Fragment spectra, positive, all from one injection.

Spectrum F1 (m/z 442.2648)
57.0344 18 C3H5O+
61.0293 14 C2H5O2+
69.0343 26 C4H5O+
73.0292 60 C3H5O2+
81.0342 7 C5H5O+
85.0291 100 C4H5O2+
87.0449 7 C4H7O2+
97.0289 55 C5H5O2+
97.0653 12
109.0286 9 C6H5O2+
115.0393 27 C5H7O3+
127.0392 34 C6H7O3+
133.0497 36 C5H9O4+
145.0496 60 C6H9O4+
163.0602 23 C6H11O5+
223.0597 7
241.0703 10
259.0796 7
Assignment: [M+NH4]+ of 2-octoxy-6-[[(2S,3R,4S,5R)-3,4,5-trihydroxyoxan-2-yl]oxymethyl]oxane-3,4,5-triol (C19H36O10); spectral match. CCCCCCCCOC1OC(COC2OCC(O)C(O)C2O)C(O)C(O)C1O A positional isomer or stereoisomer could give the same spectrum. CE 27.5.

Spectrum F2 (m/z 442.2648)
55.0188 8 C3H3O+
57.0344 14 C3H5O+
61.0293 13 C2H5O2+
69.0343 32 C4H5O+
73.0292 64 C3H5O2+
81.0342 7 C5H5O+
85.0291 100 C4H5O2+
91.0395 5 C3H7O3+
97.0290 59 C5H5O2+
109.0288 9 C6H5O2+
115.0393 26 C5H7O3+
127.0392 31 C6H7O3+
133.0497 42 C5H9O4+
145.0496 50 C6H9O4+
163.0602 32 C6H11O5+
223.0600 7 C11H11O5+
241.0707 7 C11H13O6+
259.0809 12
Assignment: Putatively 2-octoxy-6-[[(2S,3R,4S,5R)-3,4,5-trihydroxyoxan-2-yl]oxymethyl]oxane-3,4,5-triol (C19H36O10, [M+NH4]+): CCCCCCCCOC1OC(COC2OCC(O)C(O)C2O)C(O)C(O)C1O Regioisomers cannot be ruled out by MS2. Class: Lipids and lipid-like molecules > Fatty Acyls. CE 27.5.

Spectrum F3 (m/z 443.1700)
93.0705 7 C7H9+
97.0654 9 C6H9O+
157.1013 8 C12H13+
229.0861 10 C14H13O3+
247.0746 10
248.0834 9
263.1062 7
276.0784 7
291.1009 12
293.0809 10 C18H13O4+ (C6H14O4 lost)
307.0960 7
319.0969 7
323.1277 8
337.1072 8 C20H17O5+ (C4H10O3 lost)
351.1229 15 C21H19O5+ (C3H8O3 lost)
353.1019 9 C20H17O6+ (C4H10O2 lost)
368.1264 10 C21H20O6+•
383.1490 100 C22H23O6+ (C2H4O2 lost)
Assignment: Composition C24H27O8+; not identified further. Estimated probability 0.93. CE 27.5.

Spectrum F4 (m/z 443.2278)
61.0293 37 C2H5O2+
67.0551 69 C5H7+
69.0344 52 C4H5O+
79.0550 100 C6H7+
81.0342 40 C5H5O+
81.0706 62 C6H9+
85.0291 73 C4H5O2+
91.0549 80 C7H7+
93.0705 83 C7H9+
95.0860 38 C7H11+
97.0289 47 C5H5O2+
105.0704 59 C8H9+
119.0859 37 C9H11+
127.0391 33 C6H7O3+
147.1168 44 C11H15+
171.1170 43 C13H15+
207.1379 48 C13H19O2+
281.1747 81 C16H25O4+ (C6H10O5 lost)
Assignment: Composition C22H35O9+; not identified further. Estimated probability 0.98. CE 27.5.

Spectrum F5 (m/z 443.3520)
55.0552 3 C4H7+
57.0708 4 C4H9+
69.0708 7 C5H9+
71.0863 4 C5H11+
81.0706 4 C6H9+
83.0861 4 C6H11+
91.0548 3 C7H7+
93.0704 8 C7H9+
95.0860 5 C7H11+
97.1020 3
105.0703 3 C8H9+
107.0861 5 C8H11+
121.0650 5 C8H9O+
135.0806 4 C9H11O+
261.1860 6
275.1647 9
317.2479 20 C21H33O2+ (C8H14O lost)
443.3522 100 C29H47O3+ precursor
Assignment: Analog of Colestolone (CC(C)CCCC(C)C1CC(=O)C2=C3CCC4CC(O)CCC4(C)C3CCC21C); mass difference +42.0106, +C2H2O. Formula C29H46O3, [M+H]+. The scaffold is a hypothesis. CE 27.5.

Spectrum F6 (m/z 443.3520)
69.0707 13 C5H9+
81.0706 14 C6H9+
95.0862 26 C7H11+
105.0702 12 C8H9+
107.0860 25 C8H11+
109.1017 13 C8H13+
119.0858 18 C9H11+
121.1014 21 C9H13+
133.1013 15 C10H13+
147.1171 17 C11H15+
163.1116 24 C11H15O+
167.1433 28
177.1638 13 C13H21+
187.1484 12 C14H19+
205.1587 38 C14H21O+
285.2214 65 C20H29O+ (C9H18O2 lost)
425.3421 32 C29H45O2+ (H2O lost)
443.3463 100
Assignment: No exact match. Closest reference: Protopanaxatriol, CC(C)=CCCC(C)(O)C1CCC2(C)C1C(O)CC1C3(C)CCC(O)C(C)(C)C3C(O)CC12C ([M+H-2H2O]+ 441.3727), shifted by +1.9793 (+O -CH2). Ion formula C29H47O3+. The scaffold is a hypothesis. CE 27.5.

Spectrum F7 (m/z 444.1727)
69.0343 6 C4H5O+
85.0291 7 C4H5O2+
87.0447 4
97.0290 4
98.9760 2
101.0603 3
120.0809 2
136.0619 100 C5H6N5+
147.0652 3
282.1198 7
444.1724 6 C17H26N5O9+ precursor
Assignment: Ion C17H26N5O9+, likely [M+H]+ of C17H25N5O9; structure open. Class: Purine nucleosides. Estimated probability 0.96. CE 27.5.
Structure candidates for C17H25N5O9 [M+H]+, most likely first: 5% COC1C(OC2OC(CO)C(O)C(O)C2O)C(CO)OC1n1cnc2c(N)ncnc21 (in silico); 5% COC1C(CO)OC(n2cnc3c(N)ncnc32)C1OC1OC(CO)C(O)C(O)C1O (in silico); 90% none of these

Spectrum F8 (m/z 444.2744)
67.0550 10 C5H7+
79.0549 14 C6H7+
81.0706 16 C6H9+
91.0548 16 C7H7+
93.0704 14 C7H9+
109.0652 34 C7H9O+
131.0857 11 C10H11+
135.0806 25 C9H11O+
137.0597 13 C8H9O2+
189.0910 11 C12H13O2+
217.1589 10 C15H21O+
273.1841 13
291.1954 55 C18H27O3+ (C8H11NO2 lost)
382.2367 10
409.2374 18 C26H33O4+ (H2O + NH3 lost)
426.2647 11 C26H36NO4+ (H2O lost)
427.2474 12
444.2749 100 C26H38NO5+ precursor
Assignment: Best ion formula, uncertain: C26H38NO5+. Estimated probability 0.76. CE 27.5.

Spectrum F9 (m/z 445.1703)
69.0343 8 C4H5O+
81.0343 8 C5H5O+
85.0291 14 C4H5O2+
87.0083 5 C3H3O3+
93.0705 5 C7H9+
97.0290 5 C5H5O2+
105.0704 5 C8H9+
107.0860 27 C8H11+
109.0289 8 C6H5O2+
121.1014 5 C9H13+
127.0393 10 C6H7O3+
133.1013 16 C10H13+
151.1116 6 C10H15O+
161.0962 5 C11H13O+
167.1067 9 C10H15O2+
179.1068 15 C11H15O2+
197.1174 100 C11H17O3+
445.1657 5
Assignment: Ion C20H29O11+, likely [M+H]+ of C20H28O11; structure open. Estimated probability 0.98. CE 27.5.
Structure candidates for C20H28O11 [M+H]+, most likely first: 11% CC1(C)CC(OC2OC(COC(=O)CC(=O)O)C(O)C(O)C2O)CC2(C)OC(=O)C=C12 (in silico); 89% none of these

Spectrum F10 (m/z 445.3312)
55.0551 70 C4H7+
67.0551 100 C5H7+
69.0707 53 C5H9+
79.0550 73 C6H7+
81.0706 70 C6H9+
91.0547 56 C7H7+
93.0705 56 C7H9+
95.0862 66 C7H11+
97.1018 35 C7H13+
105.0704 62 C8H9+
107.0861 43 C8H11+
109.1016 35 C8H13+
117.0702 36 C9H9+
119.0858 44 C9H11+
125.0964 36 C8H13O+
131.0856 46 C10H11+
133.1016 32 C10H13+
145.1015 32 C11H13+
Assignment: Composition C28H45O4+; not identified further. Estimated probability 0.99. CE 27.5.

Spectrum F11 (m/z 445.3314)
55.0551 74 C4H7+
67.0551 100 C5H7+
69.0707 55 C5H9+
79.0549 65 C6H7+
81.0706 67 C6H9+
83.0862 35 C6H11+
91.0548 65 C7H7+
93.0705 61 C7H9+
95.0861 55 C7H11+
97.1017 53 C7H13+
105.0704 56 C8H9+
107.0859 46 C8H11+
117.0702 37 C9H9+
119.0859 44 C9H11+
125.0962 52 C8H13O+
131.0856 45 C10H11+
133.1014 37 C10H13+
227.1790 38
Assignment: Composition C28H45O4+; not identified further. Estimated probability 0.99. CE 27.5.

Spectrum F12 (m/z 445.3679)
55.0552 35 C4H7+
57.0708 42 C4H9+
67.0551 21 C5H7+
69.0707 75 C5H9+
71.0864 22 C5H11+
81.0706 58 C6H9+
83.0862 49 C6H11+
93.0705 34 C7H9+
95.0861 49 C7H11+
97.1017 33 C7H13+
107.0859 29 C8H11+
109.1016 27 C8H13+
111.1172 21 C8H15+
139.0754 100 C8H11O2+
165.0914 21 C10H13O2+
289.2889 17 C21H37+ (C8H12O3 lost)
307.3005 22 C21H39O+ (C8H10O2 lost)
445.3682 55 C29H49O3+ precursor
Assignment: Composition C29H49O3+; not identified further. Estimated probability 0.98. CE 27.5.
Structure candidates for C29H48O3 [M+H]+, most likely first: 8% Cc1c(C)c2c(c(C=O)c1O)CCC(C)(CCCC(C)CCCC(C)CCCC(C)C)O2; 4% CC(=CCC1=C(C)C(=O)C2(C)OC2(C)C1=O)CCCC(C)CCCC(C)CCCC(C)C; 88% none of these

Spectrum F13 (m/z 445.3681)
55.0551 22 C4H7+
57.0708 62 C4H9+
59.0612 22
69.0706 43 C5H9+
71.0862 42 C5H11+
81.0706 25 C6H9+
83.0862 34 C6H11+
97.1018 25 C7H13+
109.0650 57 C7H9O+
137.0598 100 C8H9O2+
151.0758 24 C9H11O2+
165.0911 28 C10H13O2+
193.1226 20 C12H17O2+
385.3463 35
399.3621 37 C28H47O+ (CH2O2 lost)
403.3563 33
417.3716 37
445.3652 25 C29H49O3+ precursor
Assignment: Composition C29H49O3+; not identified further. Class: Prenol lipids. Estimated probability 0.96. CE 27.5.
Structure candidates for C29H48O3 [M+H]+, most likely first: 8% Cc1c(OC=O)cc2c(c1C)OC(C)(CCCC(C)CCCC(C)CCCC(C)C)CC2; 5% Cc1cc2c(c(C)c1OC=O)CCC(C)(CCCC(C)CCCC(C)CCCC(C)C)O2; 4% CC(=O)Oc1cc(C)c2c(c1)CCC(C)(CCCC(C)CCCC(C)CCCC(C)C)O2; 4% Cc1c(C)c2c(c(C=O)c1O)CCC(C)(CCCC(C)CCCC(C)CCCC(C)C)O2; 79% none of these

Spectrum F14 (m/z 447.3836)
57.0708 5 C4H9+
69.0708 5 C5H9+
71.0863 4
81.0706 5 C6H9+
83.0862 5 C6H11+
91.0547 5 C7H7+
95.0861 4 C7H11+
107.0859 23 C8H11+
109.1015 4 C8H13+
135.0806 36 C9H11O+
137.0963 8 C9H13O+
139.0752 6 C8H11O2+
149.0966 4 C10H13O+
163.0755 26 C10H11O2+
165.0911 100 C10H13O2+
181.0860 5 C10H13O3+
429.3738 32 C29H49O2+ (H2O lost)
447.3835 20 C29H51O3+ precursor
Assignment: Ion C29H51O3+, likely [M+H]+ of C29H50O3; structure open. Estimated probability 0.86. CE 27.5.
Structure candidates for C29H50O3 [M+H]+, most likely first: 50% Tocopherylquinone, CC1=C(C)C(=O)C(CCC(C)(O)CCCC(C)CCCC(C)CCCC(C)C)=C(C)C1=O; 6% CC1=C(C)C(=O)C2(CCC(C)CCCC(C)CCCC(C)CCCC(C)C)OC2(C)C1=O; 6% CC1=C(C)C2=C(CCC(C)(CCCC(C)CCCC(C)CCCC(C)C)O2)C(C)(O)C1=O; 5% Cc1c(O)c(C)c2c(c1CO)OC(C)(CCCC(C)CCCC(C)CCCC(C)C)CC2; 4% CC1=C(C)C(C)(O)C(=O)C2=C1OC(C)(CCCC(C)CCCC(C)CCCC(C)C)CC2; 29% none of these

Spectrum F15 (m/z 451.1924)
69.0343 31 C4H5O+
85.0291 86 C4H5O2+
97.0290 44 C5H5O2+
120.0810 22 C8H10N+
127.0391 23 C6H7O3+
136.0757 22 C8H10NO+
140.0707 62 C7H10NO2+
145.0497 35 C6H9O4+
152.0707 17 C8H10NO2+
163.0602 23 C6H11O5+
164.0710 23 C9H10NO2+
178.0864 15 C10H12NO2+
182.0814 100 C9H12NO3+
206.0813 46 C11H12NO3+
243.1494 41 C15H19N2O+
271.1441 57 C16H19N2O2+ (C2H12O9 lost)
289.1547 54 C16H21N2O3+ (C2H10O8 lost)
302.1237 33 C13H20NO7+ (C5H11NO4 lost)
Assignment: Ion C18H31N2O11+, likely [M+NH4]+ of C18H27NO11; structure open. Estimated probability 0.92. CE 27.5.

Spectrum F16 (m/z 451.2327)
69.0343 63 C4H5O+
81.0706 85 C6H9+
85.0291 61 C4H5O2+
91.0548 42 C7H7+
93.0704 58 C7H9+
95.0861 68 C7H11+
105.0704 80 C8H9+
107.0860 73 C8H11+
109.1015 53 C8H13+
119.0859 97 C9H11+
121.1015 45 C9H13+
145.1013 76 C11H13+
147.1169 62 C11H15+
159.1171 62 C12H15+
201.1640 88 C15H21+
203.1797 100 C15H23+
433.2214 45
451.2326 52 C24H35O8+ precursor
Assignment: Composition C24H35O8+; not identified further. Class: Prenol lipids. Estimated probability 0.94. CE 27.5.

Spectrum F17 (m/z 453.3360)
95.0860 50 C7H11+
105.0703 44 C8H9+
107.0859 56 C8H11+
109.1016 29 C8H13+
119.0858 87 C9H11+
121.1015 45 C9H13+
131.0856 34 C10H11+
133.1012 46 C10H13+
145.1012 65 C11H13+
147.1168 42 C11H15+
159.1169 45 C12H15+
175.1482 32 C13H19+
187.1481 53 C14H19+
189.1638 81 C14H21+
201.1637 100 C15H21+
205.1587 99 C14H21O+
407.3312 62 C29H43O+ (CH2O2 lost)
453.3368 62 C30H45O3+ precursor
Assignment: Composition C30H45O3+; not identified further. Estimated probability 1.00. CE 27.5.

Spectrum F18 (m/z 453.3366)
93.0704 6 C7H9+
95.0862 6 C7H11+
107.0860 9 C8H11+
119.0859 9 C9H11+
121.1015 9 C9H13+
125.0600 6 C7H9O2+
133.1013 6 C10H13+
145.1012 12 C11H13+
163.1118 22 C11H15O+
175.1118 7 C12H15O+
187.1483 9 C14H19+
205.1589 41 C14H21O+
215.1432 14 C15H19O+
229.1588 39 C16H21O+
233.1536 29 C15H21O2+
247.1698 9 C16H23O2+
435.3262 16 C30H43O2+ (H2O lost)
453.3368 100 C30H45O3+ precursor
Assignment: Composition C30H45O3+; not identified further. Estimated probability 0.92. CE 27.5.

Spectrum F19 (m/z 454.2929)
57.0343 3
57.0708 20 C4H9+
62.0609 25 C2H8NO+
67.0550 4
69.0708 5 C5H9+
69.9689 3
71.0864 15 C5H11+
81.0708 4 C6H9+
83.0861 4
85.1018 8 C6H13+
95.0860 9 C7H11+
98.9847 4 H4O4P+
109.1016 4
155.0103 6 C3H8O5P+
282.2793 26 C18H36NO+ (C3H9O6P lost)
313.2738 100 C19H37O3+ (C2H8NO4P lost)
393.2410 7 C19H38O6P+ (C2H7NO lost)
436.2812 4
Assignment: [M+H]+ of LPE 16:0, C21H44NO7P (rule-based lipid annotation). CE 27.5.

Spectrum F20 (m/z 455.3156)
95.0860 49 C7H11+
105.0703 54 C8H9+
107.0860 63 C8H11+
109.1016 42 C8H13+
119.0858 100 C9H11+
121.1015 43 C9H13+
131.0857 38 C10H11+
133.1012 42 C10H13+
145.1012 62 C11H13+
159.1170 37 C12H15+
161.1326 38 C12H17+
173.1326 39 C13H17+
187.1482 50 C14H19+
199.1481 38 C15H19+
201.1639 40 C15H21+
391.2987 47
409.3100 52 C28H41O2+ (CH2O2 lost)
455.3160 49 C29H43O4+ precursor
Assignment: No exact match. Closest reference: Asiatic Acid, CC1CCC2(C(=O)O)CCC3(C)C(=CCC4C5(C)CC(O)C(O)C(C)(CO)C5CCC43C)C2C1C ([M+H-H2O]+ 471.3469), shifted by -16.0313 (-CH4). That gives C29H43O4+. Treat the relationship as a lead only. CE 27.5.

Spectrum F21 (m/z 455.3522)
81.0706 11 C6H9+
93.0704 9 C7H9+
95.0861 12 C7H11+
105.0703 8 C8H9+
107.0860 15 C8H11+
119.0858 18 C9H11+
121.1014 8 C9H13+
133.1013 17 C10H13+
135.1170 17 C10H15+
147.1171 12 C11H15+
189.1639 31 C14H21+
207.1745 69 C14H23O+
215.1433 13 C15H19O+
229.1589 64 C16H21O+
233.1537 24 C15H21O2+
247.1695 24 C16H23O2+
437.3427 27 C30H45O2+ (H2O lost)
455.3527 100 C30H47O3+ precursor
Assignment: Composition C30H47O3+; not identified further. Estimated probability 1.00. CE 27.5.

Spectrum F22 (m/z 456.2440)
57.0344 2
57.0708 15 C4H9+
59.0500 100 C3H7O+
69.0343 8 C4H5O+
73.0292 2
81.0342 7 C5H5O+
85.0291 20 C4H5O2+
87.0082 8 C3H3O3+
97.0289 6 C5H5O2+
99.0447 3
105.0186 7 C3H5O4+
109.0290 5 C6H5O2+
115.1121 29 C7H15O+
127.0392 9 C6H7O3+
145.0500 4 C6H9O4+
159.0292 3
173.1539 5 C10H21O2+
191.1642 65 C10H23O3+
Assignment: Ion C19H38NO11+, likely [M+NH4]+ of C19H34O11; structure open. Class: Fatty Acyls. Estimated probability 0.99. CE 27.5.

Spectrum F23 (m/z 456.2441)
55.0188 2
57.0708 14 C4H9+
59.0500 100 C3H7O+
69.0343 7 C4H5O+
73.0293 2
81.0344 5 C5H5O+
85.0291 18 C4H5O2+
87.0083 7 C3H3O3+
97.0291 7 C5H5O2+
99.0449 2
105.0187 6 C3H5O4+
109.0290 5 C6H5O2+
115.1121 27 C7H15O+
127.0392 10 C6H7O3+
145.0498 4
159.0290 3
173.1537 5 C10H21O2+
191.1643 68 C10H23O3+
Assignment: Ion C19H38NO11+, likely [M+NH4]+ of C19H34O11; structure open. Class: Fatty Acyls. Estimated probability 0.99. CE 27.5.

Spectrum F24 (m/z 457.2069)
67.0551 5 C5H7+
69.0344 6 C4H5O+
79.0549 5 C6H7+
81.0707 8 C6H9+
85.0290 4 C4H5O2+
91.0547 7 C7H7+
93.0704 4 C7H9+
105.0704 8 C8H9+
107.0860 21 C8H11+
109.1017 7 C8H13+
121.1015 9 C9H13+
122.0730 5
133.1014 100 C10H13+
135.0805 9 C9H11O+
137.0962 51 C9H13O+
149.1326 9 C11H17+
173.1326 6 C13H17+
191.1432 53 C13H19O+
Assignment: Composition C22H33O10+; not identified further. Class: Fatty Acyls. Estimated probability 0.98. CE 27.5.

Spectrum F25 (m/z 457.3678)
81.0706 18 C6H9+
93.0704 18 C7H9+
95.0861 51 C7H11+
105.0704 12 C8H9+
107.0860 30 C8H11+
109.1016 22 C8H13+
119.0859 19 C9H11+
121.1015 25 C9H13+
133.1013 12 C10H13+
135.1169 18 C10H15+
147.1169 12 C11H15+
149.1326 16 C11H17+
163.1483 29 C12H19+
189.1637 16 C14H21+
191.1794 16 C14H23+
203.1795 23 C15H23+
231.2109 10 C17H27+
411.3623 100 C29H47O+ (CH2O2 lost)
Assignment: Ion C30H49O3+, likely [M+H]+ of C30H48O3; structure open. Class: Prenol lipids. Estimated probability 0.96. CE 27.5.
Structure candidates for C30H48O3 [M+H]+, most likely first: 30% Oleanolic acid, CC1(C)CCC2(C(=O)O)CCC3(C)C(=CCC4C5(C)CCC(O)C(C)(C)C5CCC43C)C2C1; 15% Ursolic acid, CC1CCC2(C(=O)O)CCC3(C)C(=CCC4C5(C)CCC(O)C(C)(C)C5CCC43C)C2C1C; 8% CC(C)=C1CCC2(C(=O)O)CCC3(C)C(CCC4C5(C)CCC(O)C(C)(C)C5CCC43C)C12; 4% 28-oxoallobetulin, CC1(C)CCC23CCC4(C)C(CCC5C6(C)CCC(O)C(C)(C)C6CCC54C)C2C1OC3=O; 3% Maprounic acid, CC1(C)CCC2(C(=O)O)CC=C3C(C)(CCC4C3(C)CCC3C(C)(C)C(O)CCC43C)C2C1; 40% none of these

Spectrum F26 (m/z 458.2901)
67.0551 9 C5H7+
79.0550 10 C6H7+
81.0342 11 C5H5O+
81.0706 11 C6H9+
91.0549 10 C7H7+
93.0705 6 C7H9+
95.0498 6 C6H7O+
97.0652 6 C6H9O+
105.0704 7 C8H9+
107.0860 7 C8H11+
161.0598 7 C10H9O2+
164.0706 8 C9H10NO2+
175.0758 8 C11H11O2+
193.1220 7 C12H17O2+
217.1223 8 C14H17O2+
388.2122 14 C22H30NO5+ (C5H10 lost)
441.2637 12 C27H37O5+ (NH3 lost)
458.2919 100 C27H40NO5+ precursor
Assignment: Composition C27H40NO5+; not identified further. Estimated probability 0.97. CE 27.5.

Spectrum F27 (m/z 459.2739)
67.0551 15 C5H7+
79.0550 13 C6H7+
81.0342 16 C5H5O+
81.0705 16 C6H9+
91.0548 13 C7H7+
105.0703 15 C8H9+
129.0701 15 C10H9+
143.0856 16 C11H11+
155.0856 19 C12H11+
157.1012 13 C12H13+
167.0857 15 C13H11+
169.1012 17 C13H13+
181.1012 14 C14H13+
183.1168 13 C14H15+
349.2160 20
367.2268 30 C24H31O3+ (C3H8O3 lost)
441.2639 100 C27H37O5+ (H2O lost)
459.2746 67 C27H39O6+ precursor
Assignment: Composition C27H39O6+; not identified further. Class: Steroids and steroid derivatives. Estimated probability 0.99. CE 27.5.

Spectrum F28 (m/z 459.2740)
67.0551 23 C5H7+
79.0549 18 C6H7+
81.0342 22 C5H5O+
81.0705 18 C6H9+
91.0548 22 C7H7+
105.0703 15 C8H9+
129.0701 21 C10H9+
141.0701 15 C11H9+
143.0855 16 C11H11+
155.0855 24 C12H11+
167.0858 18 C13H11+
169.1013 23 C13H13+
181.1013 16 C14H13+
183.1167 15 C14H15+
349.2154 24
367.2270 37 C24H31O3+ (C3H8O3 lost)
441.2639 100 C27H37O5+ (H2O lost)
459.2741 87 C27H39O6+ precursor
Assignment: Composition C27H39O6+; not identified further. Estimated probability 0.99. CE 27.5.

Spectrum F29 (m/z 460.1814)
55.0187 9 C3H3O+
69.0343 29 C4H5O+
81.0342 30 C5H5O+
85.0291 75 C4H5O2+
87.0083 28 C3H3O3+
97.0290 30 C5H5O2+
99.0445 13 C5H7O2+
105.0187 25 C3H5O4+
109.0288 32 C6H5O2+
127.0392 60 C6H7O3+
145.0496 27 C6H9O4+
147.0681 9
154.0625 29 C8H10O3+•
159.0289 15 C6H7O5+
163.0755 26 C10H11O2+
195.1017 100 C11H15O3+
231.0498 12 C9H11O7+
416.2430 78
Assignment: Ion C20H30NO11+, likely [M+NH4]+ of C20H26O11; structure open. Estimated probability 0.98. CE 27.5.
Structure candidates for C20H26O11 [M+NH4]+, most likely first: 11% C=CCc1cc(OC)c(OC2OC(COC(=O)CC(=O)O)C(O)C(O)C2O)c(OC)c1 (in silico); 89% none of these

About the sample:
Organism listed for the study: Boehmeria nivea
Acquired on: Q Exactive
Data set: Reference metabolome of Boehmeria nivea, several tissues, redundant spectra removed
